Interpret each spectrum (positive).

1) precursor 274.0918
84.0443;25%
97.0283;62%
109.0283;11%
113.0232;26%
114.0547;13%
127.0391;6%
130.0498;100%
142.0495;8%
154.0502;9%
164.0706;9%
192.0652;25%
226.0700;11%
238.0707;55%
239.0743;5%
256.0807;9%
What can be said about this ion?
Composition C11H16NO7+; not identified further. Likely class: Carboxylic acids and derivatives. (p = 0.99). Eluted at 1.7 min.
Candidates for C11H17NO8 [M+H-H2O]+, with the chance of each: N-Fructosyl pyroglutamate, O=C(O)C1CCC(=O)N1CC1(O)OC(CO)C(O)C1O (12%) | O=C(O)C1CCC(=O)N1CC1(O)OCC(O)C(O)C1O (7%) | O=C(CN1C(=O)CCC1C(=O)O)C(O)C(O)C(O)CO (4%) | none of these (77%)
Fragment ions: 84.0443: C4H6NO+ (loss of C7H10O6) | 97.0283: C5H5O2+ (loss of C6H11NO5) | 109.0283: C6H5O2+ (loss of C5H11NO5) | 113.0232: C5H5O3+ (loss of C6H11NO4) | 114.0547: C5H8NO2+ (loss of C6H8O5) | 127.0391: C6H7O3+ (loss of C5H9NO4) | 130.0498: C5H8NO3+ (loss of C6H8O4) | 142.0495: C6H8NO3+ (loss of C5H8O4) | 154.0502: C7H8NO3+ (loss of C4H8O4) | 164.0706: C9H10NO2+ (loss of C2H6O5) | 192.0652: C10H10NO3+ (loss of CH6O4) | 226.0700: C10H12NO5+ (loss of CH4O2) | 238.0707: C11H12NO5+ (loss of 2 H2O) | 256.0807: C11H14NO6+ (loss of H2O)

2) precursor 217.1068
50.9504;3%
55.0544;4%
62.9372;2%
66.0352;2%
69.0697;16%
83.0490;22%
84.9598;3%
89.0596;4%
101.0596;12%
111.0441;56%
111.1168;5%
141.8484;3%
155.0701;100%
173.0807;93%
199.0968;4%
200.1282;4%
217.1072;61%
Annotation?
Composition C10H17O5+; not identified further. (p = 0.93). Eluted at 1.1 min.
Fragment ions: 55.0544: C4H7+ (loss of C6H10O5) | 69.0697: C5H9+ (loss of C5H8O5) | 83.0490: C5H7O+ (loss of C5H10O4) | 89.0596: C4H9O2+ (loss of C6H8O3) | 101.0596: C5H9O2+ (loss of C5H8O3) | 111.0441: C6H7O2+ (loss of C4H10O3) | 111.1168: C8H15+ (loss of C2H2O5) | 155.0701: C8H11O3+ (loss of C2H6O2) | 173.0807: C8H13O4+ (loss of C2H4O) | 199.0968: C10H15O4+ (loss of H2O) | 217.1072: precursor

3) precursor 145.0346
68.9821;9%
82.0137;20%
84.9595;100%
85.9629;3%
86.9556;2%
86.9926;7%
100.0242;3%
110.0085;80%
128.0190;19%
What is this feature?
Not annotated. Eluted at 1.0 min.

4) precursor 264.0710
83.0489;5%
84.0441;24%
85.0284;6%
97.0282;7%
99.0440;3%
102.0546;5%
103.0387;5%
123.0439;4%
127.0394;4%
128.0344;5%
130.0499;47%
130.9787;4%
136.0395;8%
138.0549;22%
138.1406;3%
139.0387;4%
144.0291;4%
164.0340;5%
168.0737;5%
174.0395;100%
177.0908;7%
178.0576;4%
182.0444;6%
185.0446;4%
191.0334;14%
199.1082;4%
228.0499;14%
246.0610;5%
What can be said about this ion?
Ion formula probably C9H14NO8+. (p = 0.76). Eluted at 1.7 min.
Fragment ions: 83.0489: C5H7O+ (loss of C4H7NO7) | 84.0441: C4H6NO+ (loss of C5H8O7) | 85.0284: C4H5O2+ (loss of C5H9NO6) | 97.0282: C5H5O2+ (loss of C4H9NO6) | 102.0546: C4H8NO2+ (loss of C5H6O6) | 103.0387: C4H7O3+ (loss of C5H7NO5) | 123.0439: C7H7O2+ (loss of C2H7NO6) | 128.0344: C5H6NO3+ (loss of C4H8O5) | 130.0499: C5H8NO3+ (loss of C4H6O5) | 136.0395: C7H6NO2+ (loss of C2H8O6) | 138.0549: C7H8NO2+ (loss of C2H6O6) | 139.0387: C7H7O3+ (loss of C2H7NO5) | 144.0291: C5H6NO4+ (loss of C4H8O4) | 164.0340: C8H6NO3+ (loss of CH8O5) | 174.0395: C6H8NO5+ (loss of C3H6O3) | 182.0444: C8H8NO4+ (loss of CH6O4) | 228.0499: C9H10NO6+ (loss of 2 H2O) | 246.0610: C9H12NO7+ (loss of H2O)

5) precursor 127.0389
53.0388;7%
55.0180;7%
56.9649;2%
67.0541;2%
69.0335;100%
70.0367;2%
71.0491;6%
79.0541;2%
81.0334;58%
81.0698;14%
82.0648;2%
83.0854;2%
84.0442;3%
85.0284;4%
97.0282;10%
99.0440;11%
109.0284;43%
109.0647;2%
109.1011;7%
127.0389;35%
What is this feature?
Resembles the [M+H-H2O]+ spectrum of Monomethyl glutaric acid (COC(=O)CCCC(=O)O, m/z 129.0546); the precursor differs by -H2. (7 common, 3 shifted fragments) That gives C6H7O3+. The scaffold is a hypothesis. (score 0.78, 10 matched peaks). Eluted at 1.6 min.
Fragment ions: 53.0388: C4H5+ (loss of C2H2O3) | 55.0180: C3H3O+ (loss of C3H4O2) | 69.0335: C4H5O+ (loss of C2H2O2) | 71.0491: C4H7O+ (loss of C2O2) | 81.0334: C5H5O+ (loss of CH2O2) | 85.0284: C4H5O2+ (loss of C2H2O) | 97.0282: C5H5O2+ (loss of CH2O) | 99.0440: C5H7O2+ (loss of CO) | 109.0284: C6H5O2+ (loss of H2O) | 127.0389: precursor

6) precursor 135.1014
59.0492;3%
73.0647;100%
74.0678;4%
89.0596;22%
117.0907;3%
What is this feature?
Composition C6H15O3+; not identified further. Likely class: Organooxygen compounds. (p = 1.00). Eluted at 0.2 min.
Fragment ions: 73.0647: C4H9O+ (loss of C2H6O2) | 89.0596: C4H9O2+ (loss of C2H6O)

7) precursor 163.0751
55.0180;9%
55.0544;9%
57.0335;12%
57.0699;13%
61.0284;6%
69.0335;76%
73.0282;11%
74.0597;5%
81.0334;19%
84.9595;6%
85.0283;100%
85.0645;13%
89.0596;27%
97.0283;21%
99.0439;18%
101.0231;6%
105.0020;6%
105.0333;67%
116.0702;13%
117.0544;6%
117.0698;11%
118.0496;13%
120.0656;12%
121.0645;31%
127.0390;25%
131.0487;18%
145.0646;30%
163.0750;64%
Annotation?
Composition C10H11O2+; not identified further. (p = 0.98). Eluted at 1.7 min.
Fragment ions: 55.0180: C3H3O+ (loss of C7H8O) | 55.0544: C4H7+ (loss of C6H4O2) | 57.0335: C3H5O+ (loss of C7H6O) | 61.0284: C2H5O2+ (loss of C8H6) | 69.0335: C4H5O+ (loss of C6H6O) | 73.0282: C3H5O2+ (loss of C7H6) | 81.0334: C5H5O+ (loss of C5H6O) | 85.0283: C4H5O2+ (loss of C6H6) | 97.0283: C5H5O2+ (loss of C5H6) | 99.0439: C5H7O2+ (loss of C5H4) | 105.0333: C7H5O+ (loss of C3H6O) | 117.0698: C9H9+ (loss of CH2O2) | 121.0645: C8H9O+ (loss of C2H2O) | 131.0487: C9H7O+ (loss of CH4O) | 145.0646: C10H9O+ (loss of H2O) | 163.0750: precursor

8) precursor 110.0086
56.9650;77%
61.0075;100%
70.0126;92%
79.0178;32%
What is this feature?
Not annotated. Eluted at 1.0 min.

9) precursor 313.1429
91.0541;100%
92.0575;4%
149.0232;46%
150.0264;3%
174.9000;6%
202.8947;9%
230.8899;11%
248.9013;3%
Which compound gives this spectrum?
[M+H]+ of C19H20O4: Benzyl butyl phthalate, CCCCOC(=O)c1ccccc1C(=O)OCc1ccccc1, or an isomer much like it. Likely class: Benzene and substituted derivatives. (p = 0.97). Eluted at 0.6 min.
Candidates for C19H20O4 [M+H]+, with the chance of each: Benzyl butyl phthalate, CCCCOC(=O)c1ccccc1C(=O)OCc1ccccc1 (47%) | none of these (53%)
Fragment ions: 91.0541: C7H7+ | 149.0232: C8H5O3+ (loss of C11H16O)

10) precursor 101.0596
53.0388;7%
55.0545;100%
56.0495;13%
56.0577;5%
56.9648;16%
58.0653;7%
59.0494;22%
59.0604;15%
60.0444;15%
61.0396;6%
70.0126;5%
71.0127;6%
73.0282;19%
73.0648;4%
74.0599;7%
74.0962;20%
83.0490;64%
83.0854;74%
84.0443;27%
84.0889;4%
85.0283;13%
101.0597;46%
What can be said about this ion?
C5H9O2+; most likely C5H8O2 as [M+H]+. No structure assigned. (p = 0.92). Eluted at 1.4 min.
Candidates for C5H8O2 [M+H]+, with the chance of each: Acetylacetone, CC(=O)CC(C)=O (25%) | 4-Oxopentanal, CC(=O)CCC=O (11%) | Glutaraldehyde, O=CCCCC=O (7%) | 5-valerolactone, O=C1CCCCO1 (6%) | none of these (51%)
Fragment ions: 53.0388: C4H5+ (loss of CH4O2) | 55.0545: C4H7+ (loss of CH2O2) | 59.0494: C3H7O+ (loss of C2H2O) | 71.0127: C3H3O2+ (loss of C2H6) | 73.0282: C3H5O2+ (loss of C2H4) | 83.0490: C5H7O+ (loss of H2O) | 85.0283: C4H5O2+ (loss of CH4) | 101.0597: precursor

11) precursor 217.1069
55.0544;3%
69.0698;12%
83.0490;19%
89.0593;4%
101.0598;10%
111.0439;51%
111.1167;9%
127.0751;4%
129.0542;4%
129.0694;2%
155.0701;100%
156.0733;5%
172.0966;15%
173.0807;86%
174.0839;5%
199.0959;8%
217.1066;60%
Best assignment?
Composition C10H17O5+; not identified further. (p = 0.99). Eluted at 1.5 min.
Fragment ions: 69.0698: C5H9+ (loss of C5H8O5) | 83.0490: C5H7O+ (loss of C5H10O4) | 89.0593: C4H9O2+ (loss of C6H8O3) | 101.0598: C5H9O2+ (loss of C5H8O3) | 111.0439: C6H7O2+ (loss of C4H10O3) | 111.1167: C8H15+ (loss of C2H2O5) | 155.0701: C8H11O3+ (loss of C2H6O2) | 173.0807: C8H13O4+ (loss of C2H4O) | 199.0959: C10H15O4+ (loss of H2O) | 217.1066: precursor

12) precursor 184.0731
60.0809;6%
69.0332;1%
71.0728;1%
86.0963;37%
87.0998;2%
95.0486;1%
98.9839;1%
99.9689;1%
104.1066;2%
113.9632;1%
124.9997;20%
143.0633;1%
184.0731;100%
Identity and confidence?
Level 2: Phosphocholine | C5H15NO4P | [M]+ | C[N+](C)(C)CCOP(=O)(O)O. Belongs to Organonitrogen compounds. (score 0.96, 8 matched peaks). Eluted at 1.4 min.
Fragment ions: 60.0809: C3H10N+ protonated trimethylamine | 86.0963: C5H12N+ (loss of H3PO4) | 98.9839: H4O4P+ (loss of C5H11N) | 104.1066: C5H14NO+ choline | 124.9997: C2H6O4P+ (loss of C3H9N) | 184.0731: precursor

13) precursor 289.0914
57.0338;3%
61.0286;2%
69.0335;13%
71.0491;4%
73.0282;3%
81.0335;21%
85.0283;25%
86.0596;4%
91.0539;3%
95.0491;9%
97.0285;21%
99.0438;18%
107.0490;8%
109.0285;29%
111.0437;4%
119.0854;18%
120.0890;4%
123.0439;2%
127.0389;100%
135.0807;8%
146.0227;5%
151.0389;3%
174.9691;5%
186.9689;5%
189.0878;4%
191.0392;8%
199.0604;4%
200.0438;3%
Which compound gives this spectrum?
Ion formula probably C12H17O8+. Another ion of the same compound would help confirm this. (p = 0.66). Eluted at 1.6 min.
Fragment ions: 69.0335: C4H5O+ | 81.0335: C5H5O+ | 85.0283: C4H5O2+ | 95.0491: C6H7O+ (loss of C6H10O7) | 97.0285: C5H5O2+ (loss of C7H12O6) | 99.0438: C5H7O2+ (loss of C7H10O6) | 107.0490: C7H7O+ (loss of C5H10O7) | 109.0285: C6H5O2+ (loss of C6H12O6) | 119.0854: C9H11+ (loss of C3H6O8) | 127.0389: C6H7O3+ (loss of C6H10O5) | 135.0807: C9H11O+ (loss of C3H6O7)

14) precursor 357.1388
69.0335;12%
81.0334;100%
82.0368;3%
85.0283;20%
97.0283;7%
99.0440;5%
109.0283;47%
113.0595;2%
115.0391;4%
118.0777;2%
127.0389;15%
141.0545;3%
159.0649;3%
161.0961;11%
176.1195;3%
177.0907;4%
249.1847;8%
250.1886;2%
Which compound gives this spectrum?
C13H25O11+; most likely C13H24O11 as [M+H]+. No structure assigned. (p = 0.99). Eluted at 1.4 min.
Fragment ions: 69.0335: C4H5O+ | 81.0334: C5H5O+ | 85.0283: C4H5O2+ | 97.0283: C5H5O2+ | 99.0440: C5H7O2+ | 109.0283: C6H5O2+ | 115.0391: C5H7O3+ | 127.0389: C6H7O3+ | 161.0961: C11H13O+ (loss of C2H12O10) | 177.0907: C11H13O2+ (loss of C2H12O9)

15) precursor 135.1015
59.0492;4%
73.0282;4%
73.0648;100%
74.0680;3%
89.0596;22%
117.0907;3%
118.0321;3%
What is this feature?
Composition C6H15O3+; not identified further. Likely class: Organooxygen compounds. (p = 1.00). Eluted at 1.8 min.
Fragment ions: 73.0282: C3H5O2+ (loss of C3H10O) | 73.0648: C4H9O+ (loss of C2H6O2) | 89.0596: C4H9O2+ (loss of C2H6O)

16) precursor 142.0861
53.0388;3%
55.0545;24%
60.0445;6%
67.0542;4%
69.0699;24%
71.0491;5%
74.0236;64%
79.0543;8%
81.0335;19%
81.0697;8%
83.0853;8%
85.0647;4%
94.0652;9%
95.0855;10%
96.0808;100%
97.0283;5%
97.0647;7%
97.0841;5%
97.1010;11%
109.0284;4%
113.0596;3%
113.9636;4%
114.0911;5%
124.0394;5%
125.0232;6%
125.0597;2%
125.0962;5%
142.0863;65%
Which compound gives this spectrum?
Composition C7H12NO2+; not identified further. Likely class: Carboxylic acids and derivatives. (p = 1.00). Eluted at 1.4 min.
Fragment ions: 55.0545: C4H7+ (loss of C3H5NO2) | 60.0445: C2H6NO+ (loss of C5H6O) | 67.0542: C5H7+ (loss of C2H5NO2) | 69.0699: C5H9+ (loss of C2H3NO2) | 71.0491: C4H7O+ (loss of C3H5NO) | 74.0236: C2H4NO2+ (loss of C5H8) | 79.0543: C6H7+ (loss of CH5NO2) | 81.0335: C5H5O+ (loss of C2H7NO) | 81.0697: C6H9+ (loss of CH3NO2) | 83.0853: C6H11+ (loss of CHNO2) | 85.0647: C5H9O+ (loss of C2H3NO) | 94.0652: C6H8N+ (loss of CH4O2) | 96.0808: C6H10N+ (loss of CH2O2) | 97.0283: C5H5O2+ (loss of C2H7N) | 97.0647: C6H9O+ (loss of CH3NO) | 114.0911: C6H12NO+ (loss of CO) | 142.0863: precursor

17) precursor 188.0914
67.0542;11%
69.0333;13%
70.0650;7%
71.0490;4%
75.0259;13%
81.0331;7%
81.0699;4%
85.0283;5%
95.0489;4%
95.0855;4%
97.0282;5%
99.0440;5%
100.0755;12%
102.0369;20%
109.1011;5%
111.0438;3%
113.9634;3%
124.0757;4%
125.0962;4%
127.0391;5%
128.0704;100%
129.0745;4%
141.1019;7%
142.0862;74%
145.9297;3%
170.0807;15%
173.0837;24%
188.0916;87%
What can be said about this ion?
C8H14NO4+; most likely C8H13NO4 as [M+H]+. No structure assigned. Likely class: Carboxylic acids and derivatives. (p = 0.89). Eluted at 1.4 min.
Candidates for C8H13NO4 [M+H]+, with the chance of each: 1-(2-carboxyethyl)pyrrolidine-2-carboxylic acid, O=C(O)CCN1CCCC1C(=O)O (50%) | none of these (50%)
Fragment ions: 67.0542: C5H7+ (loss of C3H7NO4) | 69.0333: C4H5O+ (loss of C4H9NO3) | 70.0650: C4H8N+ (loss of C4H6O4) | 71.0490: C4H7O+ (loss of C4H7NO3) | 81.0331: C5H5O+ (loss of C3H9NO3) | 85.0283: C4H5O2+ (loss of C4H9NO2) | 97.0282: C5H5O2+ (loss of C3H9NO2) | 99.0440: C5H7O2+ (loss of C3H7NO2) | 100.0755: C5H10NO+ (loss of C3H4O3) | 127.0391: C6H7O3+ (loss of C2H7NO) | 128.0704: C6H10NO2+ (loss of C2H4O2) | 142.0862: C7H12NO2+ (loss of CH2O2) | 170.0807: C8H12NO3+ (loss of H2O) | 188.0916: precursor

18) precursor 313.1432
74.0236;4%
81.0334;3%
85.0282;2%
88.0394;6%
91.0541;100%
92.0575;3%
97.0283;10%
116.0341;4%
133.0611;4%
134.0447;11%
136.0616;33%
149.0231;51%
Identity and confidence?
[M+H]+ of C19H20O4: Benzyl butyl phthalate, CCCCOC(=O)c1ccccc1C(=O)OCc1ccccc1, or an isomer much like it. Likely class: Benzene and substituted derivatives. (p = 0.93). Eluted at 1.3 min.
Candidates for C19H20O4 [M+H]+, with the chance of each: Benzyl butyl phthalate, CCCCOC(=O)c1ccccc1C(=O)OCc1ccccc1 (46%) | none of these (54%)
Fragment ions: 91.0541: C7H7+ | 97.0283: C5H5O2+ | 149.0231: C8H5O3+ (loss of C11H16O)

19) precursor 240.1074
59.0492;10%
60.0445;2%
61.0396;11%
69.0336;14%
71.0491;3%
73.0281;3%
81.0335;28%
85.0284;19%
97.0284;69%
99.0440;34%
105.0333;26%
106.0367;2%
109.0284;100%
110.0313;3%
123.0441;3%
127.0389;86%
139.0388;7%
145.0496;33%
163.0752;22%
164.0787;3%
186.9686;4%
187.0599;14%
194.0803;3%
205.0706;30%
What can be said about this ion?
C8H18NO7+; most likely C8H14O7 as [M+NH4]+. No structure assigned. (p = 0.99). Eluted at 1.4 min.
Fragment ions: 59.0492: C3H7O+ (loss of C5H11NO6) | 69.0336: C4H5O+ (loss of C4H13NO6) | 81.0335: C5H5O+ (loss of C3H13NO6) | 85.0284: C4H5O2+ (loss of C4H13NO5) | 97.0284: C5H5O2+ (loss of C3H13NO5) | 99.0440: C5H7O2+ (loss of C3H11NO5) | 105.0333: C7H5O+ (loss of CH13NO6) | 109.0284: C6H5O2+ (loss of C2H13NO5) | 127.0389: C6H7O3+ (loss of C2H11NO4) | 139.0388: C7H7O3+ (loss of CH11NO4) | 145.0496: C6H9O4+ (loss of C2H9NO3) | 187.0599: C8H11O5+ (loss of 2 H2O + NH3) | 205.0706: C8H13O6+ (loss of H2O + NH3)

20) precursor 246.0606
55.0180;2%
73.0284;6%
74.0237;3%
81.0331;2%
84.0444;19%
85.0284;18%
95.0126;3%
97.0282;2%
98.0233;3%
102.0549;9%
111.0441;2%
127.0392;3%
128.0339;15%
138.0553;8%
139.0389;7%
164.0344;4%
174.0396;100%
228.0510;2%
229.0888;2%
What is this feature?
Composition C9H12NO7+; not identified further. (p = 0.99). Eluted at 1.4 min.
Fragment ions: 73.0284: C3H5O2+ (loss of C6H7NO5) | 84.0444: C4H6NO+ (loss of C5H6O6) | 85.0284: C4H5O2+ (loss of C5H7NO5) | 102.0549: C4H8NO2+ (loss of C5H4O5) | 128.0339: C5H6NO3+ (loss of C4H6O4) | 138.0553: C7H8NO2+ (loss of C2H4O5) | 139.0389: C7H7O3+ (loss of C2H5NO4) | 174.0396: C6H8NO5+ (loss of C3H4O2)

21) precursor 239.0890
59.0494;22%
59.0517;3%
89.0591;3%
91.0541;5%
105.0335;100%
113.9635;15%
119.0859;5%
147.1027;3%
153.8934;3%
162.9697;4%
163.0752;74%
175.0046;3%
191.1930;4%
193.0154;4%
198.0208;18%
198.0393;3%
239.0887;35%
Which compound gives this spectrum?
Composition C10H16NaO5+; not identified further. Another ion of the same compound would help confirm this. (p = 0.93). Eluted at 0.6 min.
Fragment ions: 59.0494: C3H7O+ (loss of C7H9NaO4) | 91.0541: C7H7+ (loss of C3H9NaO5) | 105.0335: C7H5O+ (loss of C3H11NaO4) | 119.0859: C9H11+ (loss of CH5NaO5) | 163.0752: C10H11O2+ (loss of H5NaO3) | 239.0887: precursor

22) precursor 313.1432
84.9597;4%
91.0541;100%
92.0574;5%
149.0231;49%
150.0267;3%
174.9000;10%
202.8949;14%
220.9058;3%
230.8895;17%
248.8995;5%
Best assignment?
[M+H]+ of C19H20O4: Benzyl butyl phthalate, CCCCOC(=O)c1ccccc1C(=O)OCc1ccccc1, or an isomer much like it. Likely class: Benzene and substituted derivatives. (p = 0.98). Eluted at 0.2 min.
Candidates for C19H20O4 [M+H]+, with the chance of each: Benzyl butyl phthalate, CCCCOC(=O)c1ccccc1C(=O)OCc1ccccc1 (47%) | none of these (53%)
Fragment ions: 91.0541: C7H7+ | 149.0231: C8H5O3+ (loss of C11H16O)

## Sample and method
Organisms in the study include: Bacteria, Fungi
Mass spectrometer: Q Exactive Plus
Preparation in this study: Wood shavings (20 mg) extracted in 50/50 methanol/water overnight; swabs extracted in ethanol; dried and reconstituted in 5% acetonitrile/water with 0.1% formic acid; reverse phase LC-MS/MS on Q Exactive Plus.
This injection: extract: 50% methanol soak; material: wood shavings extract; method: reverse phase LC-MS/MS, Q Exactive Plus
Title: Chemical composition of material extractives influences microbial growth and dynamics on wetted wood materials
Keywords: metabolomics, built environment, wood
